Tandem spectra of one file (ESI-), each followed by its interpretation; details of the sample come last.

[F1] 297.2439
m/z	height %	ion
59.0138	0.90	C2H3O2-
61.9881	1.60
113.0972	1.60	C7H13O-
155.1078	1.40	C9H15O2-
157.0874	5.20	C8H13O3-
171.1033	0.90	C9H15O3-
183.0119	5.50
183.1391	19.40	C11H19O2-
184.0191	0.70
279.2334	11.60	C18H31O2- (H2O lost)
280.2359	1.30
295.2281	0.90
297.2437	100.00	C18H33O3- (precursor)
-> Ion formula C18H33O3-; adduct and structure open. Likely class: Fatty Acyls. Estimated probability 1.00. CE 27.5.

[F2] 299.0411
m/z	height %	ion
59.0138	60.11	C2H3O2-
71.0138	2.90
72.9933	1.50
79.9554	1.00
85.0296	1.40
87.0088	37.70	C3H3O3-
91.0190	5.90
93.0346	46.70	C6H5O-
94.0383	1.10
101.0247	1.00
103.0038	23.21	C3H3O4-
108.0218	12.20	C6H4O2-•
112.9882	1.80
123.0453	24.30	C7H7O2-
130.9986	10.90	C4H3O5-
137.0246	93.21	C7H5O3-
138.0280	1.90
152.0116	29.20	C7H4O4-•
161.0449	1.40
165.8464	1.10
167.0350	100.00	C8H7O4-
168.0383	3.00
182.0193	1.00
190.9604	1.10
217.0023	5.10
299.0431	1.10	C12H11O9- (precursor)
-> Likely formula C12H12O9 ([M-H]-, ion C12H11O9-). Likely class: Benzene and substituted derivatives. Estimated probability 0.99. CE 27.5.

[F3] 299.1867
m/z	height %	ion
57.0345	2.60	C3H5O-
59.0138	4.60	C2H3O2-
71.0137	1.70	C3H3O2-
74.0248	3.10
83.0504	2.50	C5H7O-
85.0296	5.10	C4H5O2-
95.0505	3.00	C6H7O-
97.0659	11.70	C6H9O-
99.0816	4.70	C6H11O-
127.1130	2.50	C8H15O-
137.0973	3.00	C9H13O-
139.1131	4.50	C9H15O-
143.0715	8.30	C7H11O3-
149.0973	4.60	C10H13O-
155.1080	6.70	C9H15O2-
157.0874	2.00	C8H13O3-
165.0921	2.00	C10H13O2-
181.0874	2.60	C10H13O3-
183.1028	23.00	C10H15O3-
193.0868	2.20
201.1134	14.79	C10H17O4- (C6H10O lost)
211.0981	1.70	C11H15O4- (C5H12O lost)
217.0031	2.00
219.1752	2.00	C15H23O- (CH4O4 lost)
255.1134	1.70
263.1650	4.50	C16H23O3- (2 H2O lost)
281.1751	2.60	C16H25O4- (H2O lost)
299.1865	100.00	C16H27O5- (precursor)
-> Ion formula C16H27O5-; adduct and structure open. Likely class: Fatty Acyls. Estimated probability 1.00. CE 27.5.

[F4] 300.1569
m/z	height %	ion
58.0298	12.81	C2H4NO-
59.0139	6.90	C2H3O2-
71.0138	2.20
84.0456	3.80	C4H6NO-
87.0564	8.50	C3H7N2O-
89.0248	3.70	C3H5O3-
97.0410	3.30
99.0564	7.80	C4H7N2O-
101.0247	2.10
101.0722	11.60	C4H9N2O-
110.0249	17.80	C5H4NO2-
112.0407	1.90
123.0328	3.20
127.0515	7.20	C5H7N2O2-
129.0674	5.80	C5H9N2O2-
130.0876	55.18	C6H12NO2-
138.0563	41.50	C7H8NO2-
143.0827	2.00
143.1192	43.70	C7H15N2O-
157.1349	2.40
169.0622	8.20	C7H9N2O3-
169.0989	2.60
170.0648	6.00
187.1089	5.30	C8H15N2O3-
214.1562	83.11	C10H20N3O2- (C3H2O3 lost)
215.1601	3.00
256.1674	7.90	C12H22N3O3- (CO2 lost)
300.1570	100.00	C13H22N3O5- (precursor)
-> Likely formula C13H23N3O5 ([M-H]-, ion C13H22N3O5-). Estimated probability 0.98. CE 27.5.

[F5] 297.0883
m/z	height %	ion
59.0138	7.40	C2H3O2-
69.1034	9.30
87.0089	7.30	C3H3O3-
93.0347	5.50	C6H5O-
96.9600	3.50
109.0294	4.30	C6H5O2-
114.0558	5.40
118.0301	7.30	C7H4NO-
121.0296	12.20	C7H5O2-
123.0452	3.50
134.0472	6.20
135.0303	30.20
135.0443	9.60
146.0250	100.00
147.0331	28.30	C8H5NO2-•
148.0408	14.29	C8H6NO2-
151.0403	7.90	C8H7O3-
161.0359	7.20	C8H5N2O2-
208.0768	5.10	C14H10NO- (C2H3NO3 lost)
209.0610	13.60	C14H9O2- (C2H4N2O2 lost)
218.0617	7.60	C15H8NO- (CH5NO3 lost)
225.0557	3.30
227.0716	26.29	C14H11O3- (C2H2N2O lost)
236.0723	14.40	C15H10NO2- (CH3NO2 lost)
252.0669	38.60	C15H10NO3- (CH3NO lost)
254.0823	11.70	C15H12NO3- (HNCO lost)
270.0771	5.40	C15H12NO4- (HCN lost)
279.0770	4.00	C16H11N2O3- (H2O lost)
-> Likely formula C16H14N2O4 ([M-H]-, ion C16H13N2O4-). Estimated probability 0.95. CE 27.5.

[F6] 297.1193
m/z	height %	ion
59.0138	100.00	C2H3O2-
71.0139	55.32	C3H3O2-
72.9932	4.60	C2HO3-
73.0295	8.50	C3H5O2-
75.0087	5.50	C2H3O3-
83.0140	3.80
83.0503	18.70	C5H7O-
85.0295	13.40	C4H5O2-
87.0089	4.30	C3H3O3-
89.0245	54.49	C3H5O3-
95.0140	3.90
101.0245	31.81	C4H5O3-
105.0195	15.70	C3H5O4-
113.0246	18.10	C5H5O3-
119.0352	22.90	C4H7O4-
119.0503	4.20	C8H7O-
135.0305	4.80	C4H7O5-
135.0454	5.10	C8H7O2-
135.0665	20.20	C5H11O4-
143.0353	4.30	C6H7O4-
153.0558	5.80	C8H9O3-
161.0458	13.20	C6H9O5-
163.0394	4.70	C9H7O3-
179.0563	13.10	C6H11O6-
187.1126	3.90
205.1233	5.70
235.1346	6.70
297.1206	29.49	C11H21O9- (precursor)
-> Likely formula C11H22O9 ([M-H]-, ion C11H21O9-). Estimated probability 0.96. CE 27.5.

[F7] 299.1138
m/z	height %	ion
58.0059	1.10
59.0138	73.39	C2H3O2-
72.9932	1.10
84.9934	2.50
87.0088	25.20	C3H3O3-
103.0038	20.61	C3H3O4-
112.9882	37.01	C4HO4-
121.1026	1.00
130.9990	4.00	C4H3O5-
149.0094	1.90
149.0969	1.60
167.1078	100.00	C10H15O2-
168.1116	3.00
174.9931	3.00
217.0032	12.40
247.1806	1.10
284.0339	4.50
299.1146	2.30	C14H19O7- (precursor)
-> Likely formula C14H20O7 ([M-H]-, ion C14H19O7-). Estimated probability 0.99. CE 27.5.

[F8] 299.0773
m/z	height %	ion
59.0138	3.50
71.0139	3.40
85.0294	1.00
89.0243	1.50
93.0347	65.19	C6H5O-
94.0380	1.40
101.0247	1.70
113.0246	1.20
123.0327	1.00
137.0246	100.00	C7H5O3-
138.0281	2.60
138.0562	10.00
-> Likely formula C13H16O8 ([M-H]-, ion C13H15O8-). Likely class: Organooxygen compounds. Estimated probability 0.99. CE 27.5.
Ranked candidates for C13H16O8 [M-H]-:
- 15% Benzoic acid + 1O, O-Hex, O=C(O)c1ccc(OC2OC(CO)C(O)C(O)C2O)cc1
- 85% none of these

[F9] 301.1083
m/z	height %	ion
149.0244	8.90	C8H5O3-
150.0326	9.40
165.0561	13.60	C9H9O3-
183.0457	4.30	C12H7O2-
184.0531	12.70	C12H8O2-•
195.0447	7.10	C13H7O2-
197.0614	7.20	C13H9O2-
211.0411	5.50	C13H7O3- (C4H10O2 lost)
212.0478	9.80
213.0558	7.30	C13H9O3- (C4H8O2 lost)
223.0408	4.30
224.0477	2.90
225.0560	28.30	C14H9O3- (C3H8O2 lost)
227.0719	7.00	C14H11O3- (C3H6O2 lost)
240.0431	42.31	C14H8O4-•
240.0789	12.60	C15H12O3-•
241.0507	13.40	C14H9O4- (C3H8O lost)
253.0508	21.80	C15H9O4- (C2H8O lost)
254.0559	2.80
255.0666	96.39	C15H11O4- (C2H6O lost)
256.0730	14.29
268.0742	18.20	C16H12O4-•
270.0900	100.00	C16H14O4-•
271.0623	8.40	C15H11O5- (C2H6 lost)
271.0973	37.11	C16H15O4- (CH2O lost)
283.0975	6.70	C17H15O4- (H2O lost)
286.0846	12.70	C16H14O5-•
301.1085	30.69	C17H17O5- (precursor)
-> Likely formula C17H18O5 ([M-H]-, ion C17H17O5-). Estimated probability 0.99. CE 27.5.

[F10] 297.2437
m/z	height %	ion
70.9767	1.60
183.0121	14.10
183.1391	17.60	C11H19O2-
184.0201	3.10
279.2332	6.10	C18H31O2- (H2O lost)
297.2437	100.00	C18H33O3- (precursor)
-> Ion formula C18H33O3-; adduct and structure open. Likely class: Fatty Acyls. Estimated probability 1.00. CE 27.5.

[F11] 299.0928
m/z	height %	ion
59.0139	4.90	C2H3O2-
145.0300	3.30
183.0817	4.00	C13H11O-
189.0197	7.00
190.0273	11.90	C10H6O4-•
201.0194	4.30
203.0352	3.80
210.0684	3.10
211.0767	8.00	C14H11O2- (C3H4O3 lost)
217.0029	5.40
225.0562	3.30
227.0353	9.10	C13H7O4- (C4H8O lost)
238.0648	3.00
239.0712	5.30	C15H11O3- (C2H4O2 lost)
240.0430	7.30
240.0790	6.20
241.0504	3.70
255.0322	11.10
255.0665	100.00	C15H11O4- (C2H4O lost)
256.0372	6.20
256.0707	6.90
266.0587	12.00	C16H10O4-•
267.0656	5.70	C16H11O4- (CH4O lost)
281.0824	9.70	C17H13O4- (H2O lost)
283.0619	3.80
284.0329	30.81
284.0691	30.20	C16H12O5-•
299.0926	88.18	C17H15O5- (precursor)
-> Likely formula C17H16O5 ([M-H]-, ion C17H15O5-). Estimated probability 0.99. CE 27.5.

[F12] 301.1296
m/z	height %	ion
58.0059	1.10
59.0139	32.40	C2H3O2-
61.9884	1.20
72.9933	1.90
84.9931	2.30
87.0088	24.50	C3H3O3-
103.0038	17.40	C3H3O4-
112.9882	26.49	C4HO4-
123.0091	1.40
124.1563	1.20
130.9990	3.30
149.0096	2.40
151.1134	1.60
161.0880	1.00
165.1285	3.00
169.1236	100.00	C10H17O2-
170.1272	3.50
183.1392	54.59	C11H19O2-
184.1429	2.40
195.1393	2.30
213.1498	16.39	C12H21O3- (C2O4 lost)
227.1291	2.80
286.0491	2.10
301.1297	4.10	C14H21O7- (precursor)
-> Likely formula C14H22O7 ([M-H]-, ion C14H21O7-). Estimated probability 0.96. CE 27.5.

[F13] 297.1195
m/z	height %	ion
57.0344	3.40
59.0139	100.00	C2H3O2-
71.0139	60.50	C3H3O2-
72.9931	4.20	C2HO3-
73.0296	7.70	C3H5O2-
75.0087	7.10	C2H3O3-
83.0141	3.90
83.0503	16.80	C5H7O-
85.0296	13.79	C4H5O2-
87.0088	4.30	C3H3O3-
89.0246	51.51	C3H5O3-
95.0140	3.50
101.0246	36.60	C4H5O3-
105.0195	20.20	C3H5O4-
113.0245	22.71	C5H5O3-
115.0405	3.00
119.0351	23.60	C4H7O4-
119.0504	4.30	C8H7O-
135.0452	4.10	C8H7O2-
135.0666	23.00	C5H11O4-
143.0352	5.00	C6H7O4-
153.0559	5.80	C8H9O3-
161.0456	11.10	C6H9O5-
179.0564	12.50	C6H11O6-
187.1131	3.40
205.1234	4.70
235.1346	4.40
297.1209	32.69	C11H21O9- (precursor)
-> Likely formula C11H22O9 ([M-H]-, ion C11H21O9-). Estimated probability 0.96. CE 27.5.

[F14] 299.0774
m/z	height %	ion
59.0139	4.10	C2H3O2-
71.0138	3.70
85.0296	1.50
89.0247	1.40
93.0347	75.00	C6H5O-
94.0378	1.80
101.0246	1.60
123.0330	1.20
137.0246	100.00	C7H5O3-
138.0283	2.80
138.0562	11.00
-> Likely formula C13H16O8 ([M-H]-, ion C13H15O8-). Likely class: Organooxygen compounds. Estimated probability 0.99. CE 27.5.
Ranked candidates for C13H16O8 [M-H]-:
- 15% Benzoic acid + 1O, O-Hex, O=C(O)c1ccc(OC2OC(CO)C(O)C(O)C2O)cc1
- 85% none of these

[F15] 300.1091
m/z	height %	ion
59.0138	2.30
71.0138	1.00
93.0346	2.40
94.0381	1.70
123.0328	9.60
137.0245	3.50
138.0281	3.50
138.0563	100.00	C7H8NO2-
139.0599	2.80
180.0668	2.20
300.1089	4.80	C13H18NO7- (precursor)
-> Likely formula C13H19NO7 ([M-H]-, ion C13H18NO7-). Estimated probability 0.99. CE 27.5.
Ranked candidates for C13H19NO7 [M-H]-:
- 33% CCC1=C(C)C(=O)N(C2OC(CO)C(O)C(O)C2O)C1=O
- 67% none of these

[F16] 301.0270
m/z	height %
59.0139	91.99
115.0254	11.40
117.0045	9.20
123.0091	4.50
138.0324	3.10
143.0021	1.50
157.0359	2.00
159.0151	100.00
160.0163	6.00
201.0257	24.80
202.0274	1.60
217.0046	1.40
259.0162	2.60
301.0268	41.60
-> Unknown. CE 27.5.

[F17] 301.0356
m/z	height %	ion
57.0345	9.20
63.0241	5.00	C5H3-
65.0033	5.40	C4HO-
83.0139	6.30	C4H3O2-
93.0347	8.50
107.0139	6.10
121.0297	13.40	C7H5O2-
125.0245	37.79
137.0246	3.80	C7H5O3-
139.0403	3.00
145.0296	4.10	C9H5O2-
149.0245	9.50	C8H5O3-
151.0038	16.20
152.0113	2.70
159.0450	5.40
163.0402	5.60
178.9988	4.50
183.0448	4.50	C12H7O2-
187.0403	8.00	C11H7O3-
191.0351	3.20
201.0559	2.50	C12H9O3- (C3O4 lost)
211.0402	5.80	C13H7O3- (C2H2O4 lost)
215.0351	7.00	C12H7O4- (C3H2O3 lost)
227.0354	4.80	C13H7O4- (C2H2O3 lost)
229.0506	3.60	C13H9O4- (C2O3 lost)
255.0299	6.80
273.0405	46.41	C14H9O6- (CO lost)
301.0355	100.00	C15H9O7- (precursor)
-> Ion formula C15H9O7-; adduct and structure open. Estimated probability 1.00. CE 27.5.

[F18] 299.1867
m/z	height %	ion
58.0059	1.10
59.0139	7.20	C2H3O2-
97.0659	1.30
125.0974	5.20	C8H13O-
127.1130	7.60	C8H15O-
137.0972	1.60
139.1130	1.10
155.1078	3.80
165.0923	3.00
171.1029	5.50	C9H15O3-
174.9927	2.30
183.1028	1.40
199.0977	2.00
201.1134	100.00	C10H17O4- (C6H10O lost)
202.1172	3.20
217.0029	5.40
219.1756	1.10
263.1661	1.60
281.1761	6.30	C16H25O4- (H2O lost)
284.0330	3.40
299.1887	2.50	C16H27O5- (precursor)
-> Likely formula C16H28O5 ([M-H]-, ion C16H27O5-). Likely class: Fatty Acyls. Estimated probability 0.99. CE 27.5.

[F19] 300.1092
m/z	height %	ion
59.0138	2.30
68.0142	2.70
110.0251	1.20
121.0300	1.10
123.0327	6.20
130.0876	3.80
138.0562	100.00	C7H8NO2-
139.0600	2.50
143.1192	2.30
151.0039	3.30
152.0719	1.40
167.0588	2.00
178.9985	1.40
180.0670	5.10	C9H10NO3-
214.1564	5.20
300.1093	11.80	C13H18NO7- (precursor)
-> Likely formula C13H19NO7 ([M-H]-, ion C13H18NO7-). Estimated probability 0.99. CE 27.5.
Ranked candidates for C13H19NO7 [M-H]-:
- 33% CCC1=C(C)C(=O)N(C2OC(CO)C(O)C(O)C2O)C1=O
- 67% none of these

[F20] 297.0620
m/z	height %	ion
59.0139	2.40	C2H3O2-
72.9933	1.00	C2HO3-
75.0088	21.30	C2H3O3-
87.0089	7.70	C3H3O3-
89.0246	1.00	C3H5O3-
117.0196	2.60	C4H5O4-
133.0297	1.00	C8H5O2-
134.0477	1.30
135.0302	100.00	C4H7O5-
135.0449	12.50	C8H7O2-
136.0334	1.10
161.0247	2.60	C9H5O3-
179.0351	6.40	C9H7O4-
297.0617	1.00	C13H13O8- (precursor)
-> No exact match. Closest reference: 4-[(E)-3-(3,4-dihydroxyphenyl)prop-2-enoyl]oxy-2,3-dihydroxy-2-methylbutanoic acid, CC(O)(C(=O)O)C(O)COC(=O)C=Cc1ccc(O)c(O)c1 ([M-H]- 311.0772), shifted by -14.0157 (-CH2). That gives C13H14O8 ([M-H]-). Probably one CH2 fewer (demethylated form or lower homolog); the site is not known. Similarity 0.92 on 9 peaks. CE 27.5.

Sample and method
Species named by the depositors: Clematis chinensis
Instrument: Q Exactive
Study: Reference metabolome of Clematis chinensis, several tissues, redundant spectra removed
